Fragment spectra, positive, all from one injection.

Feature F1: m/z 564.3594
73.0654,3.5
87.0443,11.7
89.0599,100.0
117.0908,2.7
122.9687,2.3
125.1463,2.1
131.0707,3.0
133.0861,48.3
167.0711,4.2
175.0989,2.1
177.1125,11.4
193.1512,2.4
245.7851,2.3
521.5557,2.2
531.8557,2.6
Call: [M+NH4]+ of C24H50O13. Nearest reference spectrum dodecaethylene glycol, OCCOCCOCCOCCOCCOCCOCCOCCOCCOCCOCCOCCO; the fit is partial, so an isomer is as likely. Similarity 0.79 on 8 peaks. Eluted at 2.7 min.
Peaks: 73.0654 C4H9O+ | 87.0443 C4H7O2+ | 89.0599 C4H9O2+ | 117.0908 C6H13O2+ | 131.0707 C6H11O3+ | 133.0861 C6H13O3+ | 177.1125 C8H17O4+

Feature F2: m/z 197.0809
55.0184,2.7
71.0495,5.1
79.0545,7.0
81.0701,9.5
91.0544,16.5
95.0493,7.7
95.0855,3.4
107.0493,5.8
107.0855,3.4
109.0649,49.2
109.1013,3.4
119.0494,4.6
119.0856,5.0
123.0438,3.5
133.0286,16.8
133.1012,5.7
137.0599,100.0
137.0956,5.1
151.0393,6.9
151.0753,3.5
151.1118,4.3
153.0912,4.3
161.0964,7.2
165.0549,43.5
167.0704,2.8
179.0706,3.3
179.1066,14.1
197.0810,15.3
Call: The ion is C10H13O4+. Estimated probability 1.00. Eluted at 2.7 min.
Peaks: 71.0495 C4H7O+ | 79.0545 C6H7+ | 81.0701 C6H9+ | 91.0544 C7H7+ | 95.0493 C6H7O+ | 107.0493 C7H7O+ | 109.0649 C7H9O+ | 119.0494 C8H7O+ | 119.0856 C9H11+ | 133.0286 C8H5O2+ | 137.0599 C8H9O2+ | 151.0393 C8H7O3+ | 153.0912 C9H13O2+ | 165.0549 C9H9O3+ | 197.0810 C10H13O4+ precursor

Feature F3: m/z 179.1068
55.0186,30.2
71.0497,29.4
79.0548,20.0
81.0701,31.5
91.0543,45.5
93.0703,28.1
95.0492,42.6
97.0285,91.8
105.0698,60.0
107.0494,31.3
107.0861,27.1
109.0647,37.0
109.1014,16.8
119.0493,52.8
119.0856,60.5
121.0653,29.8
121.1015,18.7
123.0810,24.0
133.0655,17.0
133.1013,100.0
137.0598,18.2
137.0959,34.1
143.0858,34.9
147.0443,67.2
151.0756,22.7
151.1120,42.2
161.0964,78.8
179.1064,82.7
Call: The ion is C11H15O2+. Estimated probability 1.00. Eluted at 2.7 min.
Peaks: 55.0186 C3H3O+ | 71.0497 C4H7O+ | 79.0548 C6H7+ | 81.0701 C6H9+ | 91.0543 C7H7+ | 93.0703 C7H9+ | 95.0492 C6H7O+ | 97.0285 C5H5O2+ | 105.0698 C8H9+ | 107.0494 C7H7O+ | 107.0861 C8H11+ | 109.0647 C7H9O+ | 109.1014 C8H13+ | 119.0493 C8H7O+ | 119.0856 C9H11+ | 121.0653 C8H9O+ | 121.1015 C9H13+ | 123.0810 C8H11O+ | 133.0655 C9H9O+ | 133.1013 C10H13+ | 137.0598 C8H9O2+ | 137.0959 C9H13O+ | 143.0858 C11H11+ | 151.0756 C9H11O2+ | 151.1120 C10H15O+ | 161.0964 C11H13O+ | 179.1064 C11H15O2+ precursor

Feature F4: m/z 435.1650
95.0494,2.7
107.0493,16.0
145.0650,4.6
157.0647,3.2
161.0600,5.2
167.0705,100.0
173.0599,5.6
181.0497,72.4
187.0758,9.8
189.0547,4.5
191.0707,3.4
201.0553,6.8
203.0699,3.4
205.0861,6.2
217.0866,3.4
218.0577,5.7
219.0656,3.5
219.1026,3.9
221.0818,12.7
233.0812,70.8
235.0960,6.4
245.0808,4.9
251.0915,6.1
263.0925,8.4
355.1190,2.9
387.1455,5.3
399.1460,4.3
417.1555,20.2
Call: C22H27O9+; most likely C22H26O9 as [M+H]+. No structure assigned. Likely class: Furanoid lignans. Estimated probability 0.99. Eluted at 2.7 min.
Structure candidates for C22H26O9 [M+H]+, most likely first: Ciwujiatone, COc1cc(C(=O)C2COC(c3cc(OC)c(O)c(OC)c3)C2CO)cc(OC)c1O 0.45 | COc1cc(C2OCC3C2COC3(O)c2cc(OC)c(O)c(OC)c2)cc(OC)c1O (in silico) 0.03 | none of these 0.52
Peaks: 107.0493 C7H7O+ | 145.0650 C10H9O+ | 161.0600 C10H9O2+ | 167.0705 C9H11O3+ | 173.0599 C11H9O2+ | 181.0497 C9H9O4+ | 187.0758 C12H11O2+ | 189.0547 C11H9O3+ | 201.0553 C12H9O3+ | 205.0861 C12H13O3+ | 221.0818 C12H13O4+ | 233.0812 C13H13O4+ | 235.0960 C13H15O4+ | 245.0808 C14H13O4+ | 251.0915 C13H15O5+ | 263.0925 C14H15O5+ | 417.1555 C22H25O8+

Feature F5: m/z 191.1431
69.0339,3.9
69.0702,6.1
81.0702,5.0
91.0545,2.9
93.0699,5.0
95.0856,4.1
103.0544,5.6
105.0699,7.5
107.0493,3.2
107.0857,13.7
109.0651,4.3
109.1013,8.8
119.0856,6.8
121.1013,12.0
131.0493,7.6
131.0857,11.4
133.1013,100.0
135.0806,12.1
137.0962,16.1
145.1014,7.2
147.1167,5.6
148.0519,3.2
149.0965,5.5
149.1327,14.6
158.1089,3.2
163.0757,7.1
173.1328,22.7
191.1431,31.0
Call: The ion is C13H19O+. Estimated probability 1.00. Eluted at 2.7 min.
Peaks: 69.0702 C5H9+ | 81.0702 C6H9+ | 93.0699 C7H9+ | 95.0856 C7H11+ | 103.0544 C8H7+ | 105.0699 C8H9+ | 107.0857 C8H11+ | 109.0651 C7H9O+ | 109.1013 C8H13+ | 119.0856 C9H11+ | 121.1013 C9H13+ | 131.0857 C10H11+ | 133.1013 C10H13+ | 135.0806 C9H11O+ | 137.0962 C9H13O+ | 145.1014 C11H13+ | 147.1167 C11H15+ | 149.0965 C10H13O+ | 149.1327 C11H17+ | 173.1328 C13H17+ | 191.1431 C13H19O+ precursor

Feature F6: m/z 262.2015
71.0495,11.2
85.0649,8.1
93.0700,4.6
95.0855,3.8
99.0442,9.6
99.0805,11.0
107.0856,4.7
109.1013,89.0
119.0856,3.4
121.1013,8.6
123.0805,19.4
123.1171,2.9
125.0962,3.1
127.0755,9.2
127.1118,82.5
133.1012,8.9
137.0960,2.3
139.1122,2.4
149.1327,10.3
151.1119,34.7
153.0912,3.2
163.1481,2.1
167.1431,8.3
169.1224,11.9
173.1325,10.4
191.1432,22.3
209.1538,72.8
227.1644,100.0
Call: C13H28NO4+; most likely C13H24O4 as [M+NH4]+. No structure assigned. Estimated probability 0.99. Eluted at 2.7 min.
Structure candidates for C13H24O4 [M+NH4]+, most likely first: CC(=O)CCC(O)C1(C)CCC(C(C)(C)O)O1 0.11 | none of these 0.89
Peaks: 71.0495 C4H7O+ | 85.0649 C5H9O+ | 93.0700 C7H9+ | 99.0442 C5H7O2+ | 99.0805 C6H11O+ | 107.0856 C8H11+ | 109.1013 C8H13+ | 121.1013 C9H13+ | 123.0805 C8H11O+ | 127.0755 C7H11O2+ | 127.1118 C8H15O+ | 133.1012 C10H13+ | 149.1327 C11H17+ | 151.1119 C10H15O+ | 167.1431 C11H19O+ | 169.1224 C10H17O2+ | 173.1325 C13H17+ | 191.1432 C13H19O+ | 209.1538 C13H21O2+ | 227.1644 C13H23O3+

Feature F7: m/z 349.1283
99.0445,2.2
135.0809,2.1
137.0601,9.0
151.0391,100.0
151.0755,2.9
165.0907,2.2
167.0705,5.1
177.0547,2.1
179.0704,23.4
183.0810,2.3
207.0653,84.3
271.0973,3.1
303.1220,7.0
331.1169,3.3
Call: C18H21O7+; most likely C18H20O7 as [M+H]+. No structure assigned. Estimated probability 0.97. Eluted at 2.8 min.
Structure candidates for C18H20O7 [M+H]+, most likely first: COc1cc(C(=O)C(CO)c2cc(OC)c(O)c(OC)c2)ccc1O 0.12 | none of these 0.88
Peaks: 137.0601 C8H9O2+ | 151.0391 C8H7O3+ | 167.0705 C9H11O3+ | 179.0704 C10H11O3+ | 207.0653 C11H11O4+

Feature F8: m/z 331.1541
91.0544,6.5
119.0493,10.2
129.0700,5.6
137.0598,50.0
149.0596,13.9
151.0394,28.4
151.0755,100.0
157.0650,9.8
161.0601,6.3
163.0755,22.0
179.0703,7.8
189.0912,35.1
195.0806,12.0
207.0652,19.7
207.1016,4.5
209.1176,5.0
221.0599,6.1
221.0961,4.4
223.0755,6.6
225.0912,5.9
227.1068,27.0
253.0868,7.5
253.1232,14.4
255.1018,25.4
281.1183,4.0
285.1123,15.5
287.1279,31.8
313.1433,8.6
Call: The ion is C19H23O5+. Estimated probability 1.00. Eluted at 2.8 min.
Peaks: 91.0544 C7H7+ | 119.0493 C8H7O+ | 129.0700 C10H9+ | 137.0598 C8H9O2+ | 149.0596 C9H9O2+ | 151.0394 C8H7O3+ | 151.0755 C9H11O2+ | 157.0650 C11H9O+ | 161.0601 C10H9O2+ | 163.0755 C10H11O2+ | 179.0703 C10H11O3+ | 189.0912 C12H13O2+ | 195.0806 C14H11O+ | 207.0652 C11H11O4+ | 207.1016 C12H15O3+ | 209.1176 C12H17O3+ | 221.0961 C16H13O+ | 225.0912 C15H13O2+ | 227.1068 C15H15O2+ | 253.0868 C16H13O3+ | 253.1232 C17H17O2+ | 255.1018 C16H15O3+ | 281.1183 C18H17O3+ | 285.1123 C17H17O4+ | 287.1279 C17H19O4+ | 313.1433 C19H21O4+

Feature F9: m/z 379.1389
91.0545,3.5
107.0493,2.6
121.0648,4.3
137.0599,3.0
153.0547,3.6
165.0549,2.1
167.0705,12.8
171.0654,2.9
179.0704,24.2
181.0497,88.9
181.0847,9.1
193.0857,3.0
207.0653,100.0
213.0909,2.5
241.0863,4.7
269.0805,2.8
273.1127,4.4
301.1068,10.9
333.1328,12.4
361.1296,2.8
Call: C19H23O8+; most likely C19H22O8 as [M+H]+. No structure assigned. Estimated probability 0.96. Eluted at 2.8 min.
Structure candidates for C19H22O8 [M+H]+, most likely first: COc1cc(C(=O)C(CO)c2cc(OC)c(O)c(OC)c2)cc(OC)c1O 0.19 | COc1cc(C(=O)C(CO)Oc2c(OC)cccc2OC)cc(OC)c1O 0.07 | none of these 0.74
Peaks: 121.0648 C8H9O+ | 167.0705 C9H11O3+ | 179.0704 C10H11O3+ | 181.0497 C9H9O4+ | 207.0653 C11H11O4+ | 241.0863 C15H13O3+ | 273.1127 C16H17O4+ | 301.1068 C17H17O5+ | 333.1328 C18H21O6+

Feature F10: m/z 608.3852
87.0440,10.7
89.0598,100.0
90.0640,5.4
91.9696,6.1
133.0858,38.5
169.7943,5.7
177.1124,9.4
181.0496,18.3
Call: [M+NH4]+ of C26H54O14: HO-PEG13-OH, OCCOCCOCCOCCOCCOCCOCCOCCOCCOCCOCCOCCOCCO. Estimated probability 0.95. Eluted at 2.8 min.
Structure candidates for C26H54O14 [M+NH4]+, most likely first: HO-PEG13-OH, OCCOCCOCCOCCOCCOCCOCCOCCOCCOCCOCCOCCOCCO 0.95 | none of these 0.05
Peaks: 87.0440 C4H7O2+ | 89.0598 C4H9O2+ from *CCOCCO | 133.0858 C6H13O3+ from *CCOCCOCCO | 177.1124 C8H17O4+ from *CCOCCOCCOCCO | 181.0496 C9H9O4+

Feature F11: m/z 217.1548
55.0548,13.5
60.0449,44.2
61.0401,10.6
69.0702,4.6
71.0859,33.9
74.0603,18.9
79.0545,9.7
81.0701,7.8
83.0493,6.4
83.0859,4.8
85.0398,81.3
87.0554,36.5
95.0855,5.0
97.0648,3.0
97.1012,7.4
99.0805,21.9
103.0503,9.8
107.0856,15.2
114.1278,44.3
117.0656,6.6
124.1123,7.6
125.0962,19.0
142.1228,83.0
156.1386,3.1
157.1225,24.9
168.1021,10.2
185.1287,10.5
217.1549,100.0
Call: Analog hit: prima-1 | O=C1C2CCN(CC2)C1(CO)CO | [M+NH4]+ | delta +14.0157 | +CH2. That gives C10H17NO3 ([M+NH4]+). Most simply one more CH2 (methylated form or homolog), position undetermined. The formula is firmer than the structure. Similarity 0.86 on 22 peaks. Eluted at 2.8 min.
Peaks: 55.0548 C4H7+ | 60.0449 C2H6NO+ | 69.0702 C5H9+ | 71.0859 C5H11+ | 74.0603 C3H8NO+ | 79.0545 C6H7+ | 81.0701 C6H9+ | 83.0493 C5H7O+ | 83.0859 C6H11+ | 85.0398 C3H5N2O+ | 87.0554 C3H7N2O+ | 95.0855 C7H11+ | 97.0648 C6H9O+ | 97.1012 C7H13+ | 99.0805 C6H11O+ | 103.0503 C3H7N2O2+ | 107.0856 C8H11+ | 114.1278 C7H16N+ | 124.1123 C8H14N+ | 125.0962 C8H13O+ | 142.1228 C8H16NO+ | 156.1386 C9H18NO+ | 157.1225 C9H17O2+ | 168.1021 C9H14NO2+ | 185.1287 C9H17N2O2+ | 217.1549 C10H21N2O3+ precursor

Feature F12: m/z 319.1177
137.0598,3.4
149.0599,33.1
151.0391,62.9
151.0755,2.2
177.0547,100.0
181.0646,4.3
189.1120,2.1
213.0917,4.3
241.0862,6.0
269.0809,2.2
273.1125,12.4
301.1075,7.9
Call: C17H19O6+; most likely C17H18O6 as [M+H]+. No structure assigned. Estimated probability 1.00. Eluted at 2.8 min.
Structure candidates for C17H18O6 [M+H]+, most likely first: COc1cc(C(=O)C(CO)c2ccc(O)c(OC)c2)ccc1O 0.41 | Erone, COc1cc(C(=O)C(CO)Oc2ccccc2OC)ccc1O 0.18 | COc1ccc(C(=O)C(O)Cc2ccc(O)c(OC)c2)c(O)c1 0.07 | COc1ccc(O)c(C(=O)C(CO)c2ccc(OC)c(O)c2)c1 0.04 | none of these 0.30
Peaks: 149.0599 C9H9O2+ | 151.0391 C8H7O3+ | 177.0547 C10H9O3+ | 181.0646 C13H9O+ | 213.0917 C14H13O2+ | 241.0862 C15H13O3+ | 273.1125 C16H17O4+ | 301.1075 C17H17O5+

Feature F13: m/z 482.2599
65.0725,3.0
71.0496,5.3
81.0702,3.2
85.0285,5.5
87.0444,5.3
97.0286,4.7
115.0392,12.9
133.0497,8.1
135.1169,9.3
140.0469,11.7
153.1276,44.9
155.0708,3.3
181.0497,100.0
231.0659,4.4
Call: C21H40NO11+; most likely C21H36O11 as [M+NH4]+. No structure assigned. Estimated probability 0.99. Eluted at 2.8 min.
Peaks: 71.0496 C4H7O+ | 85.0285 C4H5O2+ | 87.0444 C4H7O2+ | 97.0286 C5H5O2+ | 115.0392 C5H7O3+ | 133.0497 C5H9O4+ | 135.1169 C10H15+ | 140.0469 C7H8O3+• | 153.1276 C10H17O+ | 181.0497 C9H9O4+ | 231.0659 C13H11O4+

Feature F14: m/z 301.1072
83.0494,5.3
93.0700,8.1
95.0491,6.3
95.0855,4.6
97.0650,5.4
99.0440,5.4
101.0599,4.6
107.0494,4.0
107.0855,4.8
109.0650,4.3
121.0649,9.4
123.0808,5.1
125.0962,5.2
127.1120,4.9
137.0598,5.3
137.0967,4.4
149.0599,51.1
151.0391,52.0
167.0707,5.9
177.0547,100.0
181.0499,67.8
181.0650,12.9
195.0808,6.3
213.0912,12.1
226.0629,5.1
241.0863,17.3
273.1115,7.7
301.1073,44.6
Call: The ion is C17H17O5+. Estimated probability 1.00. Eluted at 2.8 min.
Peaks: 83.0494 C5H7O+ | 93.0700 C7H9+ | 95.0491 C6H7O+ | 95.0855 C7H11+ | 97.0650 C6H9O+ | 99.0440 C5H7O2+ | 101.0599 C5H9O2+ | 107.0494 C7H7O+ | 107.0855 C8H11+ | 109.0650 C7H9O+ | 121.0649 C8H9O+ | 123.0808 C8H11O+ | 137.0598 C8H9O2+ | 137.0967 C9H13O+ | 149.0599 C9H9O2+ | 151.0391 C8H7O3+ | 167.0707 C9H11O3+ | 177.0547 C10H9O3+ | 181.0499 C9H9O4+ | 181.0650 C13H9O+ | 195.0808 C14H11O+ | 213.0912 C14H13O2+ | 241.0863 C15H13O3+ | 273.1115 C16H17O4+ | 301.1073 C17H17O5+ precursor

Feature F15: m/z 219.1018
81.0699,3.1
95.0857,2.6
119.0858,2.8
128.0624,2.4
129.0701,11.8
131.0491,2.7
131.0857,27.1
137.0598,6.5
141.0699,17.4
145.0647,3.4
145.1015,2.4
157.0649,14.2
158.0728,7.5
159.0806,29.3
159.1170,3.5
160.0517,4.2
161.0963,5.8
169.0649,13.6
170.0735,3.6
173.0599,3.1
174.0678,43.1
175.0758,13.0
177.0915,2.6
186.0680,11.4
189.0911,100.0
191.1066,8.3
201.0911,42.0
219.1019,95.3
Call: The ion is C13H15O3+. Estimated probability 1.00. Eluted at 2.8 min.
Peaks: 129.0701 C10H9+ | 131.0857 C10H11+ | 137.0598 C8H9O2+ | 141.0699 C11H9+ | 157.0649 C11H9O+ | 159.0806 C11H11O+ | 161.0963 C11H13O+ | 169.0649 C12H9O+ | 174.0678 C11H10O2+• | 175.0758 C11H11O2+ | 186.0680 C12H10O2+• | 189.0911 C12H13O2+ | 191.1066 C12H15O2+ | 201.0911 C13H13O2+ | 219.1019 C13H15O3+ precursor

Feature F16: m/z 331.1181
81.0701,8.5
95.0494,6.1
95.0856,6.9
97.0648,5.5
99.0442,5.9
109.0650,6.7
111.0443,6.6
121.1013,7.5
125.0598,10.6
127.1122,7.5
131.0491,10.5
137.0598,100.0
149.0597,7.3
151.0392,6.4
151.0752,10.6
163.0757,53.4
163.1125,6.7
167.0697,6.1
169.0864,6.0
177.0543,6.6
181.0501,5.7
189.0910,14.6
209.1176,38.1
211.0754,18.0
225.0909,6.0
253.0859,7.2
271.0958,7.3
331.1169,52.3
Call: C18H19O6+; most likely C18H18O6 as [M+H]+. No structure assigned. Estimated probability 0.83. Eluted at 2.8 min.
Peaks: 81.0701 C6H9+ | 95.0494 C6H7O+ | 95.0856 C7H11+ | 97.0648 C6H9O+ | 99.0442 C5H7O2+ | 109.0650 C7H9O+ | 111.0443 C6H7O2+ | 121.1013 C9H13+ | 125.0598 C7H9O2+ | 131.0491 C9H7O+ | 137.0598 C8H9O2+ | 149.0597 C9H9O2+ | 151.0392 C8H7O3+ | 151.0752 C9H11O2+ | 163.0757 C10H11O2+ | 163.1125 C11H15O+ | 167.0697 C9H11O3+ | 169.0864 C9H13O3+ | 177.0543 C10H9O3+ | 181.0501 C9H9O4+ | 189.0910 C12H13O2+ | 211.0754 C14H11O2+ | 225.0909 C15H13O2+ | 253.0859 C16H13O3+ | 271.0958 C16H15O4+ | 331.1169 C18H19O6+ precursor

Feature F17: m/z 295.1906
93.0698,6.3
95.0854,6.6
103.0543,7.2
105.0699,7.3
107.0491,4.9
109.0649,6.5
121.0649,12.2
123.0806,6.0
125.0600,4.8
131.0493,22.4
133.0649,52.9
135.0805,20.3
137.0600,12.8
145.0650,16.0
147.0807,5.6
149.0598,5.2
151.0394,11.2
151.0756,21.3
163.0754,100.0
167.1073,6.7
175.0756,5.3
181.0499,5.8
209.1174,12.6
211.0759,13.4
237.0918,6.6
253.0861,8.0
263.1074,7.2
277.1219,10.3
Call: C17H27O4+; most likely C17H26O4 as [M+H]+. No structure assigned. Estimated probability 0.75. Eluted at 2.8 min.
Structure candidates for C17H26O4 [M+H]+, most likely first: 6-Gingerol, CCCCCC(O)CC(=O)CCc1ccc(O)c(OC)c1 0.28 | none of these 0.72
Peaks: 93.0698 C7H9+ | 95.0854 C7H11+ | 103.0543 C8H7+ | 105.0699 C8H9+ | 107.0491 C7H7O+ | 109.0649 C7H9O+ | 121.0649 C8H9O+ | 123.0806 C8H11O+ | 125.0600 C7H9O2+ | 131.0493 C9H7O+ | 133.0649 C9H9O+ | 135.0805 C9H11O+ | 137.0600 C8H9O2+ | 145.0650 C10H9O+ | 147.0807 C10H11O+ | 149.0598 C9H9O2+ | 151.0394 C8H7O3+ | 151.0756 C9H11O2+ | 163.0754 C10H11O2+ | 167.1073 C10H15O2+ | 181.0499 C9H9O4+ | 209.1174 C12H17O3+

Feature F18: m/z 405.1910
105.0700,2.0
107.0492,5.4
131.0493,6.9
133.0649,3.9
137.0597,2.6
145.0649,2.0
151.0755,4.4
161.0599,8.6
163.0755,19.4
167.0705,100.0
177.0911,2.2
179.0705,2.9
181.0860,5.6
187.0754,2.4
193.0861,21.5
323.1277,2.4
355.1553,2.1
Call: The ion is C22H29O7+. Estimated probability 1.00. Eluted at 2.9 min.
Peaks: 107.0492 C7H7O+ | 131.0493 C9H7O+ | 151.0755 C9H11O2+ | 161.0599 C10H9O2+ | 163.0755 C10H11O2+ | 167.0705 C9H11O3+ | 181.0860 C10H13O3+ | 193.0861 C11H13O3+

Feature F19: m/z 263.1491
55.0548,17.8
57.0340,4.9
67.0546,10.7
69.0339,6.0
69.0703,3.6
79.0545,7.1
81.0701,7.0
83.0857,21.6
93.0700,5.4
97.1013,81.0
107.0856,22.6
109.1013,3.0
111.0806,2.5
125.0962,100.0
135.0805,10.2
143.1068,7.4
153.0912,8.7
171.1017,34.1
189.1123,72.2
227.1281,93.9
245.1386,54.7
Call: [M+H]+ of C12H22O6. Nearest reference: MG 9:1;O2; the fit is partial. The places of the oxygens and of any double bond are not determined. Belongs to monoacylglycerol. Eluted at 2.9 min.
Peaks: 55.0548 C4H7+ | 57.0340 C3H5O+ | 67.0546 C5H7+ | 69.0339 C4H5O+ | 69.0703 C5H9+ | 79.0545 C6H7+ | 81.0701 C6H9+ | 83.0857 C6H11+ | 93.0700 C7H9+ | 97.1013 C7H13+ | 107.0856 C8H11+ | 109.1013 C8H13+ | 111.0806 C7H11O+ | 125.0962 C8H13O+ | 135.0805 C9H11O+ | 143.1068 C8H15O2+ | 153.0912 C9H13O2+ | 171.1017 C9H15O3+ | 189.1123 C9H17O4+ | 227.1281 C12H19O4+ | 245.1386 C12H21O5+

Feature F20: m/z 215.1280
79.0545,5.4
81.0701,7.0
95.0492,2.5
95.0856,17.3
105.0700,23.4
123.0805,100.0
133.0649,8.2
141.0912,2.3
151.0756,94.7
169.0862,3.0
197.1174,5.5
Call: The ion is C11H19O4+. Likely class: Fatty Acyls. Estimated probability 1.00. Eluted at 2.9 min.
Peaks: 79.0545 C6H7+ | 81.0701 C6H9+ | 95.0856 C7H11+ | 105.0700 C8H9+ | 123.0805 C8H11O+ | 133.0649 C9H9O+ | 151.0756 C9H11O2+ | 197.1174 C11H17O3+

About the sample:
Sample origin: Homo sapiens
Mass spectrometer: Q Exactive
Material: skin swab
Title: Pharm vs Control Skin study
